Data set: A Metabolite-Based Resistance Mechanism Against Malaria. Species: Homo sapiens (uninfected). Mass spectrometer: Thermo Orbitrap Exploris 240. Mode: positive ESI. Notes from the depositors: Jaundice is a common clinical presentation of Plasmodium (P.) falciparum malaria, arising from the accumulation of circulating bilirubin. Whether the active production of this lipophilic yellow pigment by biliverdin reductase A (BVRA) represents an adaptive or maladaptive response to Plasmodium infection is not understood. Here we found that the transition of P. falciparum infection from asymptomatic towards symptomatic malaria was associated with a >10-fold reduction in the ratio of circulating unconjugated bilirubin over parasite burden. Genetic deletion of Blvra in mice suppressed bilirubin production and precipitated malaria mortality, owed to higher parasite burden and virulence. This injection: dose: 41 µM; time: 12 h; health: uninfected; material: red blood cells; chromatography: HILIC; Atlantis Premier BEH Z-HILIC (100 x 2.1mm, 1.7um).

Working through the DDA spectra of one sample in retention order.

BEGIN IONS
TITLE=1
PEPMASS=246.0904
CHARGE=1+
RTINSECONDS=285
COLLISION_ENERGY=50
82.029 100 C4H4NO+
60.081 94 C3H10N+
246.091 58 precursor
143.027 52 C5H7N2OS+
187.017 40 C6H7N2O3S+ loss of C3H9N
169.007 32 C6H5N2O2S+ loss of C3H11NO
98.006 29 C4H4NS+
58.065 23 C3H8N+
188.814 23
END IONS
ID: Composition C9H16N3O3S+; not identified further. Likely class: Carboxylic acids and derivatives. (p = 0.99).
Possible structures for C9H15N3O3S [M+H]+ (probability): 0.08 C[N+](C)(C)C(CC1NC(=S)NC1=O)C(=O)[O-] (in silico); 0.06 C[N+](C)(C)C(C(=O)[O-])C(O)c1c[nH]c(=S)[nH]1; 0.86 not listed

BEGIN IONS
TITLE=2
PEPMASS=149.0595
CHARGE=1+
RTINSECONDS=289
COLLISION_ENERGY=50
93.070 100 C7H9+ loss of C2O2
103.054 96 C8H7+ loss of CH2O2
85.991 50
79.055 49 C6H7+ loss of C3H2O2
END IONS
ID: Ion C9H9O2+, likely [M+H]+ of C9H8O2; structure open. (p = 0.90).
Possible structures (probability): 0.07 methyltetrahydrophthalic anhydride, CC12CC=CCC1C(=O)OC2=O as [M+H-H2O]+; 0.03 3-methylidene-3a,7a-dihydro-2-benzofuran-1-one, C=C1OC(=O)C2C=CC=CC12 as [M+H]+; 0.03 3,3a-dihydrocyclohepta[b]furan-2-one, O=C1CC2C=CC=CC=C2O1 as [M+H]+; 0.87 not listed

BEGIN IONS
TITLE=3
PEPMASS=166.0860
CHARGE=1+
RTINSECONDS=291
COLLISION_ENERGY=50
120.081 100 C8H10N+ loss of CH2O2
103.054 10 C8H7+ loss of CH5NO2
166.086 3 precursor
131.049 2 C9H7O+ loss of H2O + NH3
107.049 2 C7H7O+ loss of C2H5NO
END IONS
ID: C9H11NO2, seen as [M+H]+. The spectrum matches Phenylalanine, NC(Cc1ccccc1)C(=O)O (MSI level 2). Stereochemistry is not determined. Compound class: Organic acids and derivatives > Carboxylic acids and derivatives.

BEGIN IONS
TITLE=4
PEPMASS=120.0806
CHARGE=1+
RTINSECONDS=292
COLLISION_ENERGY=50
120.081 100 precursor
103.054 37 C8H7+ loss of NH3
93.070 8 C7H9+ loss of HCN
91.054 4 C7H7+ loss of CH3N
102.091 2
77.039 1
42.034 1
95.049 1
118.065 1
END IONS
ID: Composition C8H10N+; not identified further. May be an in-source fragment. (p = 1.00)

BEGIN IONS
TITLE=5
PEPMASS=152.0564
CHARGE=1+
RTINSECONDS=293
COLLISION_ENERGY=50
152.057 100 precursor
135.030 24 C5H3N4O+ loss of NH3
110.035 15 C4H4N3O+ loss of CH2N2
128.045 3
109.052 2 C4H5N4+ loss of HNCO
END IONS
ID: Composition C5H6N5O+; not identified further. Likely class: Imidazopyrimidines. (p = 1.00)

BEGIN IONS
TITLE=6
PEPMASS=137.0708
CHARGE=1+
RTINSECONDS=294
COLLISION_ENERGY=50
137.071 100 precursor
94.065 20 C6H8N+ loss of HNCO
92.049 5 C6H6N+ loss of CH3NO
109.075 5
110.060 2 C6H8NO+ loss of HCN
103.110 2
90.006 2
92.992 2
72.913 1
END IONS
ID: Composition C7H9N2O+; not identified further. (p = 1.00)

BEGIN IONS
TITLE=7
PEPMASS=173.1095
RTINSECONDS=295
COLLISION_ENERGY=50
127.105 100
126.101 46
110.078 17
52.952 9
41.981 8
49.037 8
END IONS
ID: Unknown.

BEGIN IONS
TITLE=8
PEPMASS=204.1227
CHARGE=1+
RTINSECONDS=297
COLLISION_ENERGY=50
85.028 100 C4H5O2+
204.123 17 precursor
60.081 14 C3H10N+
145.049 6 C6H9O4+ loss of C3H9N
144.102 2
END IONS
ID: Composition C9H18NO4+; not identified further. Likely class: Carboxylic acids and derivatives. (p = 1.00)

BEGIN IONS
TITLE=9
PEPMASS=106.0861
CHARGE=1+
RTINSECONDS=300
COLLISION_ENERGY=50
106.086 100 precursor
58.065 89 C3H8N+ loss of CH4O2
89.084 10
88.075 6 C4H10NO+ loss of H2O
45.033 3
END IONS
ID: Ion C4H12NO2+, likely [M+H]+ of C4H11NO2; structure open. (p = 0.92).
Possible structures for C4H11NO2 [M+H]+ (probability): 0.49 2-hydroxy-N,N-dimethylethanamine oxide, C[N+](C)([O-])CCO; 0.51 not listed

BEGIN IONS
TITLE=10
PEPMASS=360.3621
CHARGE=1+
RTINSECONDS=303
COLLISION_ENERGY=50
91.054 100 C7H7+
360.362 49 precursor
84.110 29
237.245 25
END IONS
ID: Composition C25H46N+; not identified further. Likely class: Benzene and substituted derivatives. (p = 0.95)

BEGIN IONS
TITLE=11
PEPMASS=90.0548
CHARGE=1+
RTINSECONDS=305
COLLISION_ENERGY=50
44.049 100 C2H6N+ loss of CH2O2
72.081 45
55.054 11
75.069 11
60.889 10
43.069 10
50.914 9
END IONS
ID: Ion C3H8NO2+, likely [M+H]+ of C3H7NO2; structure open. (p = 0.95).
Possible structures for C3H7NO2 [M+H]+ (probability): 0.20 Sarcosine, CNCC(=O)O; 0.80 not listed

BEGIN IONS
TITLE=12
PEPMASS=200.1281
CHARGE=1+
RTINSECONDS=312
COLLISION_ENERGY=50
200.128 100 precursor
182.118 21 C10H16NO2+ loss of H2O
136.113 12 C9H14N+ loss of CH2O2 + H2O
95.049 9 C6H7O+
140.107 8 C8H14NO+ loss of C2H4O2
88.076 7 C4H10NO+
67.054 6 C5H7+
70.065 5 C4H8N+
113.060 5 C6H9O2+ loss of C4H9NO
164.107 3 C10H14NO+ loss of 2 H2O
71.049 2 C4H7O+
74.916 2
END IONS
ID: Ion C10H18NO3+, likely [M+H]+ of C10H17NO3; structure open. (p = 0.98)
